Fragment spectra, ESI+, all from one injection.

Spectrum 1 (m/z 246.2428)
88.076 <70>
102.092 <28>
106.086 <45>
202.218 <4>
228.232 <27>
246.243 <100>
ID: Composition C14H32NO2+; not identified further. Observed at 8.9 min.
Fragment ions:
- 228.232 C14H30NO+ loss of H2O
- 246.243 C14H32NO2+ precursor

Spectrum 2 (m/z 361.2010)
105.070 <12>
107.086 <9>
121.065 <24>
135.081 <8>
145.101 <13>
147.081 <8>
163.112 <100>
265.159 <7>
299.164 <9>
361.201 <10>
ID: C21H28O5, seen as [M+H]+. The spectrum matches Cortisone, CC12CC(=O)C3C(CCC4=CC(=O)CCC43C)C1CCC2(O)C(=O)CO (MSI level 2). Compound class: Steroids and steroid derivatives. Observed at 8.9 min.
Fragment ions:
- 105.070 C8H9+
- 107.086 C8H11+
- 121.065 C8H9O+
- 135.081 C9H11O+
- 145.101 C11H13+
- 147.081 C10H11O+
- 163.112 C11H15O+ loss of C10H14O4
- 265.159 C19H21O+ loss of C2H8O4
- 299.164 C19H23O3+ loss of C2H6O2
- 361.201 C21H29O5+ precursor

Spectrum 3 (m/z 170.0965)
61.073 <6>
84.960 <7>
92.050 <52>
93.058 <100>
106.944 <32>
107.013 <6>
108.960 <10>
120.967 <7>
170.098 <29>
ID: Composition C12H12N+; not identified further. Class: Benzene and substituted derivatives. Observed at 8.9 min.
Fragment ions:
- 92.050 C6H6N+ loss of C6H6
- 93.058 C6H7N+•
- 170.098 C12H12N+ precursor

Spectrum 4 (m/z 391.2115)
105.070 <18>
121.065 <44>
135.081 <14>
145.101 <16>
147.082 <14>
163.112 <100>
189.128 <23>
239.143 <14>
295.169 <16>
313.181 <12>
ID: Ion C22H31O6+, likely [M+H]+ of C22H30O6; structure open. Class: Steroids and steroid derivatives. Observed at 8.9 min.
Fragment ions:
- 105.070 C8H9+
- 121.065 C8H9O+
- 135.081 C9H11O+
- 145.101 C11H13+
- 147.082 C10H11O+
- 163.112 C11H15O+
- 189.128 C13H17O+
- 239.143 C17H19O+ loss of C5H12O5
- 295.169 C20H23O2+ loss of C2H8O4
- 313.181 C20H25O3+ loss of C2H6O3

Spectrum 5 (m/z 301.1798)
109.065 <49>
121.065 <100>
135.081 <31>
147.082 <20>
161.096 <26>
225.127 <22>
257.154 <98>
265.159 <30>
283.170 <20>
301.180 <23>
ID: Composition C19H25O3+; not identified further. Class: Steroids and steroid derivatives. Observed at 8.9 min.
Fragment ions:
- 109.065 C7H9O+ loss of C12H16O2
- 121.065 C8H9O+ loss of C11H16O2
- 135.081 C9H11O+ loss of C10H14O2
- 147.082 C10H11O+ loss of C9H14O2
- 161.096 C11H13O+ loss of C8H12O2
- 225.127 C16H17O+ loss of C3H8O2
- 257.154 C17H21O2+ loss of C2H4O
- 265.159 C19H21O+ loss of 2 H2O
- 283.170 C19H23O2+ loss of H2O
- 301.180 C19H25O3+ precursor

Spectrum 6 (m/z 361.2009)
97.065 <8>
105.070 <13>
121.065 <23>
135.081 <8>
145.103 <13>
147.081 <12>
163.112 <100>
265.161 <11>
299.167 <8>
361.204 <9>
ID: [M+H]+ of Cortisone (C21H28O5); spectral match. CC12CCC(=O)C=C1CCC1C2C(=O)CC2(C)C1CCC2(O)C(=O)CO No standard was run, so an isomer is possible. Belongs to Lipids and lipid-like molecules > Steroids and steroid derivatives. Observed at 9.0 min.
Fragment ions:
- 97.065 C6H9O+
- 105.070 C8H9+
- 121.065 C8H9O+
- 135.081 C9H11O+
- 147.081 C10H11O+
- 163.112 C11H15O+ loss of C10H14O4
- 361.204 C21H29O5+ precursor

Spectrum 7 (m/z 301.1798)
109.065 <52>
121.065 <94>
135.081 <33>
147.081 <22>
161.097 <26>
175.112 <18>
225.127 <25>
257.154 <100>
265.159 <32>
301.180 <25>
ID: Ion C19H25O3+, likely [M+H]+ of C19H24O3; structure open. Class: Steroids and steroid derivatives. Observed at 9.0 min.
Fragment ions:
- 109.065 C7H9O+ loss of C12H16O2
- 121.065 C8H9O+ loss of C11H16O2
- 135.081 C9H11O+ loss of C10H14O2
- 147.081 C10H11O+ loss of C9H14O2
- 161.097 C11H13O+ loss of C8H12O2
- 175.112 C12H15O+ loss of C7H10O2
- 225.127 C16H17O+ loss of C3H8O2
- 257.154 C17H21O2+ loss of C2H4O
- 265.159 C19H21O+ loss of 2 H2O
- 301.180 C19H25O3+ precursor
Candidates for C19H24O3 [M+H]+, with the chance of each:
- adrenosterone, CC12CC(=O)C3C(CCC4=CC(=O)CCC43C)C1CCC2=O (0.21)
- CC12CC(=O)CC1C1CCC3=CC(=O)CCC3(C)C1C(=O)C2 (0.10)
- CC12C=CC3(O)C(CCC4=CC(=O)CCC43C)C1CCC2=O (0.06)
- CC1C=C2CC(=O)CCC2C2C(=O)CC3(C)C(=O)CCC3C12 (0.05)
- not listed (0.58)

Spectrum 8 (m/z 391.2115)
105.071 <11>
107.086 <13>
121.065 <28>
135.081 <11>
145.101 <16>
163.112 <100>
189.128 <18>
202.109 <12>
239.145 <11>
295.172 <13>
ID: Ion C22H31O6+, likely [M+H]+ of C22H30O6; structure open. Class: Steroids and steroid derivatives. Observed at 9.1 min.
Fragment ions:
- 105.071 C8H9+
- 107.086 C8H11+
- 121.065 C8H9O+
- 135.081 C9H11O+
- 145.101 C11H13+
- 163.112 C11H15O+
- 189.128 C13H17O+

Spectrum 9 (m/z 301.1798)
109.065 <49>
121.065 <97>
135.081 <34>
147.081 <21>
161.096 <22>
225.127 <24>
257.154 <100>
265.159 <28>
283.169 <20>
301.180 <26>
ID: Ion C19H25O3+, likely [M+H]+ of C19H24O3; structure open. Class: Steroids and steroid derivatives. Observed at 9.1 min.
Fragment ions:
- 109.065 C7H9O+ loss of C12H16O2
- 121.065 C8H9O+ loss of C11H16O2
- 135.081 C9H11O+ loss of C10H14O2
- 147.081 C10H11O+ loss of C9H14O2
- 161.096 C11H13O+ loss of C8H12O2
- 225.127 C16H17O+ loss of C3H8O2
- 257.154 C17H21O2+ loss of C2H4O
- 265.159 C19H21O+ loss of 2 H2O
- 283.169 C19H23O2+ loss of H2O
- 301.180 C19H25O3+ precursor
Candidates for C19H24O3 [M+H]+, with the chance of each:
- adrenosterone, CC12CC(=O)C3C(CCC4=CC(=O)CCC43C)C1CCC2=O (0.21)
- CC12CC(=O)CC1C1CCC3=CC(=O)CCC3(C)C1C(=O)C2 (0.10)
- CC12C=CC3(O)C(CCC4=CC(=O)CCC43C)C1CCC2=O (0.06)
- CC1C=C2CC(=O)CCC2C2C(=O)CC3(C)C(=O)CCC3C12 (0.05)
- not listed (0.58)

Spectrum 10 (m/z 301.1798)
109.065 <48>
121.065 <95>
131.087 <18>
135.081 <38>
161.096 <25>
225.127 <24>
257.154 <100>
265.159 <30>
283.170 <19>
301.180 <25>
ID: Ion C19H25O3+, likely [M+H]+ of C19H24O3; structure open. Class: Steroids and steroid derivatives. Observed at 9.1 min.
Fragment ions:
- 109.065 C7H9O+ loss of C12H16O2
- 121.065 C8H9O+ loss of C11H16O2
- 131.087 C10H11+ loss of C9H14O3
- 135.081 C9H11O+ loss of C10H14O2
- 161.096 C11H13O+ loss of C8H12O2
- 225.127 C16H17O+ loss of C3H8O2
- 257.154 C17H21O2+ loss of C2H4O
- 265.159 C19H21O+ loss of 2 H2O
- 283.170 C19H23O2+ loss of H2O
- 301.180 C19H25O3+ precursor
Candidates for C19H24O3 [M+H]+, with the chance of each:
- adrenosterone, CC12CC(=O)C3C(CCC4=CC(=O)CCC43C)C1CCC2=O (0.21)
- CC12CC(=O)CC1C1CCC3=CC(=O)CCC3(C)C1C(=O)C2 (0.10)
- CC12C=CC3(O)C(CCC4=CC(=O)CCC43C)C1CCC2=O (0.06)
- CC1C=C2CC(=O)CCC2C2C(=O)CC3(C)C(=O)CCC3C12 (0.05)
- not listed (0.58)

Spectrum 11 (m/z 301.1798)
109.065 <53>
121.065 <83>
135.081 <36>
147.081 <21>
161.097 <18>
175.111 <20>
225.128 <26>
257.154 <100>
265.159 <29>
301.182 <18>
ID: Ion C19H25O3+, likely [M+H]+ of C19H24O3; structure open. Class: Steroids and steroid derivatives. Observed at 9.2 min.
Fragment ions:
- 109.065 C7H9O+ loss of C12H16O2
- 121.065 C8H9O+ loss of C11H16O2
- 135.081 C9H11O+ loss of C10H14O2
- 147.081 C10H11O+ loss of C9H14O2
- 161.097 C11H13O+ loss of C8H12O2
- 175.111 C12H15O+ loss of C7H10O2
- 225.128 C16H17O+ loss of C3H8O2
- 257.154 C17H21O2+ loss of C2H4O
- 265.159 C19H21O+ loss of 2 H2O
- 301.182 C19H25O3+ precursor
Candidates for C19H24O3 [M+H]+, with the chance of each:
- adrenosterone, CC12CC(=O)C3C(CCC4=CC(=O)CCC43C)C1CCC2=O (0.21)
- CC12CC(=O)CC1C1CCC3=CC(=O)CCC3(C)C1C(=O)C2 (0.10)
- CC12C=CC3(O)C(CCC4=CC(=O)CCC43C)C1CCC2=O (0.06)
- CC1C=C2CC(=O)CCC2C2C(=O)CC3(C)C(=O)CCC3C12 (0.05)
- not listed (0.58)

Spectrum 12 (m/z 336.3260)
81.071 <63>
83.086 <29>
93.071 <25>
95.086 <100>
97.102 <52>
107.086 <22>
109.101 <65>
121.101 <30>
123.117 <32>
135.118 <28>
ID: Composition C22H42NO+; not identified further. Observed at 9.2 min.
Fragment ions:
- 81.071 C6H9+
- 83.086 C6H11+
- 93.071 C7H9+
- 95.086 C7H11+
- 97.102 C7H13+
- 107.086 C8H11+
- 109.101 C8H13+
- 121.101 C9H13+
- 123.117 C9H15+
- 135.118 C10H15+

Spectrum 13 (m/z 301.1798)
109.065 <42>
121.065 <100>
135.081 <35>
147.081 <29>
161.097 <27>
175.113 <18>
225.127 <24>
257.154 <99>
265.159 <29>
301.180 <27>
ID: Ion C19H25O3+, likely [M+H]+ of C19H24O3; structure open. Class: Steroids and steroid derivatives. Observed at 9.3 min.
Fragment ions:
- 109.065 C7H9O+ loss of C12H16O2
- 121.065 C8H9O+ loss of C11H16O2
- 135.081 C9H11O+ loss of C10H14O2
- 147.081 C10H11O+ loss of C9H14O2
- 161.097 C11H13O+ loss of C8H12O2
- 225.127 C16H17O+ loss of C3H8O2
- 257.154 C17H21O2+ loss of C2H4O
- 265.159 C19H21O+ loss of 2 H2O
- 301.180 C19H25O3+ precursor
Candidates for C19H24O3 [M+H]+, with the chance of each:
- adrenosterone, CC12CC(=O)C3C(CCC4=CC(=O)CCC43C)C1CCC2=O (0.21)
- CC12CC(=O)CC1C1CCC3=CC(=O)CCC3(C)C1C(=O)C2 (0.10)
- CC12C=CC3(O)C(CCC4=CC(=O)CCC43C)C1CCC2=O (0.06)
- CC1C=C2CC(=O)CCC2C2C(=O)CC3(C)C(=O)CCC3C12 (0.05)
- not listed (0.58)

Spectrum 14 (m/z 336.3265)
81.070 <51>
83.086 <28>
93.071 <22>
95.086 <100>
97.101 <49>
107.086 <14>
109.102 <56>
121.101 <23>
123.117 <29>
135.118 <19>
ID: Composition C22H42NO+; not identified further. Observed at 9.3 min.
Fragment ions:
- 81.070 C6H9+
- 83.086 C6H11+
- 93.071 C7H9+
- 95.086 C7H11+
- 97.101 C7H13+
- 107.086 C8H11+
- 109.102 C8H13+
- 121.101 C9H13+
- 123.117 C9H15+
- 135.118 C10H15+

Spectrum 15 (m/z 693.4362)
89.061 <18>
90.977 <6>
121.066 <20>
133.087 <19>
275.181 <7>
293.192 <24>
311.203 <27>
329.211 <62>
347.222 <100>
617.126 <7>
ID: Composition C42H61O8+; not identified further. Class: Steroids and steroid derivatives. Observed at 9.3 min.
Fragment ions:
- 121.066 C8H9O+
- 275.181 C21H23+
- 329.211 C21H29O3+
- 347.222 C21H31O4+

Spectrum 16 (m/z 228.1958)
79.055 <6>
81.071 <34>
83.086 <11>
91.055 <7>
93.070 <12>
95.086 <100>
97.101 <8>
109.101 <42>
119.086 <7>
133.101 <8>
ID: Composition C13H26NO2+; not identified further. Observed at 9.3 min.
Fragment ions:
- 79.055 C6H7+ loss of C7H19NO2
- 81.071 C6H9+ loss of C7H17NO2
- 83.086 C6H11+ loss of C7H15NO2
- 91.055 C7H7+ loss of C6H19NO2
- 93.070 C7H9+ loss of C6H17NO2
- 95.086 C7H11+ loss of C6H15NO2
- 97.101 C7H13+ loss of C6H13NO2
- 109.101 C8H13+ loss of C5H13NO2
- 119.086 C9H11+ loss of C4H15NO2
- 133.101 C10H13+ loss of C3H13NO2

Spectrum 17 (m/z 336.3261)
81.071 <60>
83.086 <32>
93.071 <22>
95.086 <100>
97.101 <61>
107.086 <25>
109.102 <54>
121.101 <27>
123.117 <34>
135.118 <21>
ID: Composition C22H42NO+; not identified further. Observed at 9.4 min.
Fragment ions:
- 81.071 C6H9+
- 83.086 C6H11+
- 93.071 C7H9+
- 95.086 C7H11+
- 97.101 C7H13+
- 107.086 C8H11+
- 109.102 C8H13+
- 121.101 C9H13+
- 123.117 C9H15+
- 135.118 C10H15+

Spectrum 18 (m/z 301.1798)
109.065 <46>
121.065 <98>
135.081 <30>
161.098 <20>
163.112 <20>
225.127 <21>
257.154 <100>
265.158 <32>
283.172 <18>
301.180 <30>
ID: Composition C19H25O3+; not identified further. Class: Steroids and steroid derivatives. Observed at 9.4 min.
Fragment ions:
- 109.065 C7H9O+ loss of C12H16O2
- 121.065 C8H9O+ loss of C11H16O2
- 135.081 C9H11O+ loss of C10H14O2
- 163.112 C11H15O+ loss of C8H10O2
- 225.127 C16H17O+ loss of C3H8O2
- 257.154 C17H21O2+ loss of C2H4O
- 265.158 C19H21O+ loss of 2 H2O
- 301.180 C19H25O3+ precursor

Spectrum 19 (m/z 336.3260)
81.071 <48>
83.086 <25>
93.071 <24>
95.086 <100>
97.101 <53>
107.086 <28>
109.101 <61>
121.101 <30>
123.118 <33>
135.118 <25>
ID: Composition C22H42NO+; not identified further. Observed at 9.5 min.
Fragment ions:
- 81.071 C6H9+
- 83.086 C6H11+
- 93.071 C7H9+
- 95.086 C7H11+
- 97.101 C7H13+
- 107.086 C8H11+
- 109.101 C8H13+
- 121.101 C9H13+
- 123.118 C9H15+
- 135.118 C10H15+

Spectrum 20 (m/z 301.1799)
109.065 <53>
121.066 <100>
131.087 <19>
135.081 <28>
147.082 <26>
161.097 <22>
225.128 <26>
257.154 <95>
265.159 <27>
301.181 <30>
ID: Composition C19H25O3+; not identified further. Class: Steroids and steroid derivatives. Observed at 9.5 min.
Fragment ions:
- 109.065 C7H9O+ loss of C12H16O2
- 121.066 C8H9O+ loss of C11H16O2
- 131.087 C10H11+ loss of C9H14O3
- 135.081 C9H11O+ loss of C10H14O2
- 147.082 C10H11O+ loss of C9H14O2
- 161.097 C11H13O+ loss of C8H12O2
- 225.128 C16H17O+ loss of C3H8O2
- 257.154 C17H21O2+ loss of C2H4O
- 265.159 C19H21O+ loss of 2 H2O
- 301.181 C19H25O3+ precursor

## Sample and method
Acquired on: Thermo Fusion
Sample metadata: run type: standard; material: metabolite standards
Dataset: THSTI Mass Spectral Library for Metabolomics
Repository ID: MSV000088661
